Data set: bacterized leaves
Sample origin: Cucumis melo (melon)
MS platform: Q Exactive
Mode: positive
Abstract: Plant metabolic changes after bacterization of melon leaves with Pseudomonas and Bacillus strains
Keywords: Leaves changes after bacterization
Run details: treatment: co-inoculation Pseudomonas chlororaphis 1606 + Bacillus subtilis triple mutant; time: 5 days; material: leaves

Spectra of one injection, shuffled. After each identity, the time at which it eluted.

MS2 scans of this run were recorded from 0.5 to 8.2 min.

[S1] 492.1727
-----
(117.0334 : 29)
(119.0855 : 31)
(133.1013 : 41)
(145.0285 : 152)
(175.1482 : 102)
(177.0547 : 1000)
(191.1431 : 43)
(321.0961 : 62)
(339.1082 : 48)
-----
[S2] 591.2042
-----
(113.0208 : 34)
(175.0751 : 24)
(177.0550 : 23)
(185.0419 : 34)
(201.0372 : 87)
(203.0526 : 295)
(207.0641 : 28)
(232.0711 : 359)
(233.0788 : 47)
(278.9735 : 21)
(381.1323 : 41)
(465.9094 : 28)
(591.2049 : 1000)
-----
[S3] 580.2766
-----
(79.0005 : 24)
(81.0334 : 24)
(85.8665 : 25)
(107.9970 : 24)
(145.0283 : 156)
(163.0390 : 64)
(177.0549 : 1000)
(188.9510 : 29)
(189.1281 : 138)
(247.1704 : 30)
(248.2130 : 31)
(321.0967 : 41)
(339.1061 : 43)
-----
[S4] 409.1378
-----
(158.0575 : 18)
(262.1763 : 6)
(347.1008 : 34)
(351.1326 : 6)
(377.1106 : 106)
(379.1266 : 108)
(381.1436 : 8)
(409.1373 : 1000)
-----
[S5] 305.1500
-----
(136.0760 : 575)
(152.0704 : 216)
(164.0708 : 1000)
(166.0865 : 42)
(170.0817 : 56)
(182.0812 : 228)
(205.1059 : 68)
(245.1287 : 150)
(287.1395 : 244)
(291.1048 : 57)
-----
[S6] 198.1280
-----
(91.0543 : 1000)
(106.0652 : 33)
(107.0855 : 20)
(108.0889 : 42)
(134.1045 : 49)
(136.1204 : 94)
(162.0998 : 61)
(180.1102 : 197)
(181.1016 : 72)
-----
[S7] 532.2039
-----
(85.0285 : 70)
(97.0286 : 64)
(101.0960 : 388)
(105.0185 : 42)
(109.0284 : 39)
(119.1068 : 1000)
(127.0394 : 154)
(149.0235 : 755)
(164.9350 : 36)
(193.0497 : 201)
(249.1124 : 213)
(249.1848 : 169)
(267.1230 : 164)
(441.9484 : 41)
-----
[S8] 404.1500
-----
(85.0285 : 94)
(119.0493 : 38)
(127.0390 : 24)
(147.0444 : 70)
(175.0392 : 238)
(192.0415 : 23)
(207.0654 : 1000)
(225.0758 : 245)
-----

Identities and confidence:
S1 (492.1727): Ion C20H30NO13+, likely [M+NH4]+ of C20H26O13; structure open. Likely class: Fatty Acyls. Retention 125 s.
Candidates for C20H26O13 [M+NH4]+, with the chance of each: COc1cc(C=CC(=O)OCC2OC(OCC(O)C(O)C(=O)O)C(O)C(O)C2O)ccc1O (in silico): 12%; COc1cc(C=CC(=O)OCC2OC(OC(C(=O)O)C(O)CO)C(O)C(O)C2O)ccc1O (in silico): 3%; none of these: 85%
Peaks: m/z 133.1013 C10H13+; m/z 145.0285 C9H5O2+; m/z 175.1482 C13H19+; m/z 177.0547 C10H9O3+; m/z 191.1431 C13H19O+; m/z 339.1082 C16H19O8+
S2 (591.2042): Ion C27H36NaO13+, likely [M+Na]+ of C27H36O13; structure open. Retention 143 s.
Candidates for C27H36O13 [M+Na]+, with the chance of each: Guaiacylglycerol beta-sinapyl ether 7-O-glucoside, COc1cc(C(OC2OC(CO)C(O)C(O)C2O)C(CO)Oc2c(OC)cc(C=CCO)cc2OC)ccc1O: 46%; COc1cc(C=CCO)ccc1OC(CO)C(OC1OC(CO)C(O)C(O)C1O)c1cc(OC)c(O)c(OC)c1: 13%; Citrusin B, COc1cc(C(O)C(CO)Oc2c(OC)cc(C=CCO)cc2OC)ccc1OC1OC(CO)C(O)C(O)C1O: 6%; none of these: 35%
Peaks: m/z 113.0208 C3H6NaO3+; m/z 175.0751 C11H11O2+; m/z 177.0550 C10H9O3+; m/z 185.0419 C6H10NaO5+; m/z 201.0372 C6H10NaO6+; m/z 203.0526 C6H12NaO6+; m/z 232.0711 C11H13NaO4+•; m/z 233.0788 C11H14NaO4+; m/z 381.1323 C20H22NaO6+; m/z 591.2049 C27H36NaO13+ precursor
S3 (580.2766): Ion C29H42NO11+, likely [M+NH4]+ of C29H38O11; structure open. Likely class: Prenol lipids. Retention 191 s.
Peaks: m/z 145.0283 C9H5O2+; m/z 163.0390 C9H7O3+; m/z 177.0549 C10H9O3+; m/z 189.1281 C13H17O+; m/z 321.0967 C16H17O7+
S4 (409.1378): Ion C20H22N2NaO6+, likely [M+Na]+ of C20H22N2O6; structure open. Retention 205 s.
Peaks: m/z 158.0575 C8H9NNaO+; m/z 347.1008 C18H16N2NaO4+; m/z 351.1326 C18H20N2NaO4+; m/z 377.1106 C19H18N2NaO5+; m/z 379.1266 C19H20N2NaO5+; m/z 381.1436 C19H22N2NaO5+; m/z 409.1373 C20H22N2NaO6+ precursor
S5 (305.1500): The ion is C16H21N2O4+. Likely class: Pyridines and derivatives. Retention 154 s.
Peaks: m/z 136.0760 C8H10NO+; m/z 152.0704 C8H10NO2+; m/z 164.0708 C9H10NO2+; m/z 166.0865 C9H12NO2+; m/z 170.0817 C8H12NO3+; m/z 182.0812 C9H12NO3+; m/z 245.1287 C14H17N2O2+; m/z 287.1395 C16H19N2O3+
S6 (198.1280): The ion is C14H16N+. Likely class: Benzene and substituted derivatives. Confidence 1.00. Retention 149 s.
Peaks: m/z 91.0543 C7H7+; m/z 181.1016 C14H13+
S7 (532.2039): Ion C23H34NO13+, likely [M+NH4]+ of C23H30O13; structure open. Confidence 0.86. Retention 215 s.
Peaks: m/z 85.0285 C4H5O2+; m/z 97.0286 C5H5O2+; m/z 101.0960 C6H13O+; m/z 105.0185 C3H5O4+; m/z 119.1068 C6H15O2+; m/z 127.0394 C6H7O3+; m/z 149.0235 C8H5O3+; m/z 193.0497 C10H9O4+; m/z 249.1124 C14H17O4+; m/z 249.1848 C16H25O2+; m/z 267.1230 C14H19O5+
S8 (404.1500): Level 4: C24H22NO5+. Retention 109 s.
Peaks: m/z 85.0285 C4H5O2+; m/z 147.0444 C9H7O2+; m/z 175.0392 C10H7O3+; m/z 207.0654 C11H11O4+; m/z 225.0758 C11H13O5+
